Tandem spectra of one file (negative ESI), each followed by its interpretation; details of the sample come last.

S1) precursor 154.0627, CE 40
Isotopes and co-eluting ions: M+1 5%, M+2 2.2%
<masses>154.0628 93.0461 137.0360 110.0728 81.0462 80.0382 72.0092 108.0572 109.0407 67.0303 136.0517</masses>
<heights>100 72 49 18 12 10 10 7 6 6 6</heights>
<assignment>"C6H8N3O2- (precursor)" "C5H5N2- (CH3NO2 lost)" "C6H5N2O2- (NH3 lost)" "C5H8N3- (CO2 lost)" "C4H5N2- (piece *Cc1c[nH]cn1)" "C4H4N2-•" "C2H2NO2- (C4H6N2 lost)" "C5H6N3- (CH2O2 lost)" "C5H5N2O- (CH3NO lost)" "C3H3N2- (C3H5NO2 lost)" "C6H6N3O- (H2O lost)"</assignment>
Annotation: [M-H]-, C6H9N3O2, NC(Cc1c[nH]cn1)C(=O)O, histidine [level 2]. It comes off at 1.5 min.

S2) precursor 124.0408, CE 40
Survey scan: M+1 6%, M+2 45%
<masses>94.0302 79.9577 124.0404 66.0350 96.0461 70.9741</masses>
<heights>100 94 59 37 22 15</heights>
<assignment>"C5H4NO- (CH2O lost)" "" "C6H6NO2- (precursor)" "C4H4N- (C2H2O2 lost)" "C5H6NO- (CO lost)" ""</assignment>
Annotation: Ion C6H6NO2-, likely [M-H]- of C6H7NO2; structure open. Estimated probability 0.99. It comes off at 1.7 min.
Ranked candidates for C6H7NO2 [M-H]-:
  5-(hydroxymethyl)-1H-pyrrole-2-carbaldehyde, O=Cc1ccc(CO)[nH]1, p=0.26
  4-(hydroxymethyl)-1H-pyrrole-2-carbaldehyde, O=Cc1cc(CO)c[nH]1, p=0.21
  3-(hydroxymethyl)-1H-pyrrole-2-carbaldehyde, O=Cc1[nH]ccc1CO, p=0.05
  other, p=0.48

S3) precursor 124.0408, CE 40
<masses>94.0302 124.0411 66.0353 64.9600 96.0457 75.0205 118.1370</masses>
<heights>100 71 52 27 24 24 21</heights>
<assignment>"C5H4NO- (CH2O lost)" "C6H6NO2- (precursor)" "C4H4N- (C2H2O2 lost)" "" "C5H6NO- (CO lost)" "" ""</assignment>
Annotation: Ion C6H6NO2-, likely [M-H]- of C6H7NO2; structure open. Estimated probability 0.96. It comes off at 1.0 min.
Ranked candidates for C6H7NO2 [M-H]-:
  5-(hydroxymethyl)-1H-pyrrole-2-carbaldehyde, O=Cc1ccc(CO)[nH]1, p=0.24
  4-(hydroxymethyl)-1H-pyrrole-2-carbaldehyde, O=Cc1cc(CO)c[nH]1, p=0.13
  3-(hydroxymethyl)-1H-pyrrole-2-carbaldehyde, O=Cc1[nH]ccc1CO, p=0.09
  other, p=0.54

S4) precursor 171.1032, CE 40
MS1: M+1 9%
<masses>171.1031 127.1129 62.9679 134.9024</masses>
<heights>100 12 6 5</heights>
<assignment>"C9H15O3- (precursor)" "C8H15O- (CO2 lost)" "" ""</assignment>
Annotation: Composition C9H15O3-; not identified further. Estimated probability 0.96. It comes off at 0.6 min.

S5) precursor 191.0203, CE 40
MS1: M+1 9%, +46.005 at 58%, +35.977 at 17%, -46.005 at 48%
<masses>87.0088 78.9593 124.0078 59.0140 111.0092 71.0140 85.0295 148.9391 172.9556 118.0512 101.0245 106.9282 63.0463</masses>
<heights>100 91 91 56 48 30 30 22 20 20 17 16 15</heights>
<assignment>"C3H3O3-" "" "" "C2H3O2-" "C5H3O3- (CH4O4 lost)" "C3H3O2-" "C4H5O2-" "" "" "" "C4H5O3- (C2H2O4 lost)" "" ""</assignment>
Annotation: Composition C6H7O7-; not identified further. Estimated probability 1.00. It comes off at 1.3 min.

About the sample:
Sample origin: Mus musculus
Acquired on: Thermo Q Exactive HF hybrid Orbitrap
Study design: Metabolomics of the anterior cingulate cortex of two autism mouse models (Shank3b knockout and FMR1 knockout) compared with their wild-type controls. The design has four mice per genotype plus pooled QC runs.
Material: anterior cingulate cortex
Genotype: FMR1 knockout
Run details: treatment: KO; sample source: Anterior Cingulate Cortex; chromatography: Reversed phase; Thermo Hypersil GOLD aQ (100 x 2.1mm,1.9um)
Title: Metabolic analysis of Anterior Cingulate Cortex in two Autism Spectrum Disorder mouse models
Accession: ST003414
